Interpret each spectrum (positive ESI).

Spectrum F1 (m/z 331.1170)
121.065  91 [C8H9O+]
131.050  107
145.063  92
163.053  102
178.077  206 [C14H10+•]
206.074  94
207.074  106
210.067  121 [C14H10O2+•]
212.071  111
221.095  304 [C16H13O+]
222.098  159
225.091  289 [C15H13O2+]
226.093  94
231.079  102 [C17H11O+]
249.090  187 [C17H13O2+ (loss of CH6O4)]
260.085  107
267.102  271 [C17H15O3+ (loss of CH2O2 + H2O)]
268.104  134
277.085  208 [C18H13O3+ (loss of 3 H2O)]
285.110  177
295.096  999 [C18H15O4+ (loss of 2 H2O)]
296.099  185
Result: Likely formula C18H18O6 ([M+H]+, ion C18H19O6+). Retention 2.7 min.

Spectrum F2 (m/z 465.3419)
89.059  41 [C4H9O2+]
95.086  16
121.101  15
133.085  28
135.117  12
163.148  11
177.110  10
227.200  999 [C14H27O2+]
228.204  118
229.202  12
283.176  10
347.217  15
407.241  23
Result: The ion is C24H49O8+. This ion alone may not settle the call. Retention 4.5 min.

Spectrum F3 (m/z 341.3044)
79.055  223 [C6H7+]
81.070  871 [C6H9+]
83.086  300 [C6H11+]
87.043  374
93.069  364 [C7H9+]
95.086  999 [C7H11+]
97.066  199 [C6H9O+]
97.101  302 [C7H13+]
107.086  324 [C8H11+]
109.101  703 [C8H13+]
111.118  202 [C8H15+]
119.085  317 [C9H11+]
121.101  490 [C9H13+]
123.116  203 [C9H15+]
133.101  257 [C10H13+]
135.117  641 [C10H15+]
149.134  240
151.148  181 [C11H19+]
287.273  518
305.283  290
323.294  768 [C21H39O2+ (loss of H2O)]
324.297  214
Result: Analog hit: MG 18:2 | [M+H]+ | delta -13.9793 | +H2 -O. That gives C21H40O3 ([M+H]+). Treat the relationship as a lead only. Retention 5.1 min.

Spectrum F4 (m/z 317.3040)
81.069  691 [C6H9+]
82.073  69
83.085  458 [C6H11+]
85.065  51 [C5H9O+]
85.100  105 [C6H13+]
89.064  67
95.085  999 [C7H11+]
96.090  50
97.101  292 [C7H13+]
109.100  415 [C8H13+]
110.105  54
111.119  62
112.119  61
123.115  172
125.132  97 [C9H17+]
137.132  210 [C10H17+]
138.135  52
151.148  137 [C11H19+]
255.230  712 [C16H31O2+ (loss of C3H10O)]
256.234  187
263.273  72 [C19H35+ (loss of 3 H2O)]
281.285  80 [C19H37O+ (loss of 2 H2O)]
Result: Likely formula C19H40O3 ([M+H]+, ion C19H41O3+). Retention 5.5 min.

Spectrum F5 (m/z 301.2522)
79.055  117 [C6H7+]
81.034  800 [C5H5O+]
81.070  213 [C6H9+]
83.085  107 [C6H11+]
93.071  127
95.049  999 [C6H7O+]
95.086  185 [C7H11+]
107.049  352 [C7H7O+]
107.085  68 [C8H11+]
109.101  98 [C8H13+]
119.084  90
121.066  104
121.102  125
135.080  95 [C9H11O+]
135.119  77
145.101  98 [C11H13+]
149.094  63
165.129  100
177.126  68 [C12H17O+]
185.134  66
205.157  147
301.252  699 [C21H33O+ (precursor)]
Result: The ion is C21H33O+. Retention 5.6 min.
Structure candidates, most likely first: 2-[(1E,8Z,11Z)-heptadeca-1,8,11-trienyl]furan, CCCCCC=CCC=CCCCCCC=Cc1ccco1 as [M+H]+ (0.44) | 1,4-Epoxy-16-hydroxyheneicos-1,3,12,14-tetraene, CCCCCC(O)C=CC=CCCCCCCCc1ccco1 as [M+H-H2O]+ (0.09) | none of these (0.47)

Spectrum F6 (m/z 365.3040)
79.054  128 [C6H7+]
81.070  653 [C6H9+]
91.054  208 [C7H7+]
93.069  509 [C7H9+]
95.085  871 [C7H11+]
96.089  145
97.102  251 [C7H13+]
105.072  214
107.084  170
109.100  470 [C8H13+]
119.088  156
121.101  999 [C9H13+]
133.101  225 [C10H13+]
135.116  784 [C10H15+]
137.130  185
147.118  225 [C11H15+]
161.130  240
163.151  169
175.145  190
189.165  182
287.273  220
305.282  282
Result: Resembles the [M+H-H2O]+ spectrum of MG 18:1 (m/z 339.2894); the precursor differs by +C2H2. That gives C23H41O3+. Most simply C2H2 more (two carbons and a double bond), position undetermined. The link is tentative. Retention 5.8 min.

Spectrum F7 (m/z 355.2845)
79.056  64
85.028  29
87.043  59
91.056  43
95.049  418 [C6H7O+]
99.042  28
111.078  39
113.059  625 [C6H9O2+]
113.083  31
118.086  45
119.086  30
121.106  38
135.118  30
155.106  28
159.082  28
185.176  36
186.147  30
277.252  723 [C19H33O+ (loss of C2H6O3)]
278.259  41
295.263  999 [C19H35O2+ (loss of C2H4O2)]
296.266  180
353.283  40
Result: Likely formula C21H38O4 ([M+H]+, ion C21H39O4+). Retention 6.0 min.
Structure candidates for C21H38O4 [M+H]+, most likely first: Persenone B, CCCCCCCCCCCCCC=CC(=O)CC(O)COC(C)=O (0.37) | C=CCCCCCCCC(O)C1CC(OC(C)=O)C(CCCCC)O1 (0.03) | none of these (0.60)

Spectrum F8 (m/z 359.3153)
79.057  119
81.070  416 [C6H9+]
83.086  541 [C6H11+]
85.101  121 [C6H13+]
95.086  999 [C7H11+]
97.101  391 [C7H13+]
103.038  251 [C4H7O3+]
109.100  600 [C8H13+]
110.105  108
111.115  230
123.116  634 [C9H15+]
124.120  117
125.130  192
137.133  145 [C10H17+]
151.148  65 [C11H19+]
153.151  51
207.215  86
221.230  74
239.238  72 [C16H31O+]
263.274  108 [C19H35+ (loss of C2H8O4)]
281.284  227 [C19H37O+ (loss of C2H6O3)]
283.255  120
Result: Likely formula C21H42O4 ([M+H]+, ion C21H43O4+). Retention 6.2 min.
Structure candidates for C21H42O4 [M+H]+, most likely first: CCCCCCCCCCCCCCCC(O)CC(O)COC(C)=O (in silico) (0.15) | none of these (0.85)

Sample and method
Organism: Homo sapiens
Instrument: maXis
Extract: 90% ethanol
Material: feces (swab extract)
Title: AMG 500 09202016
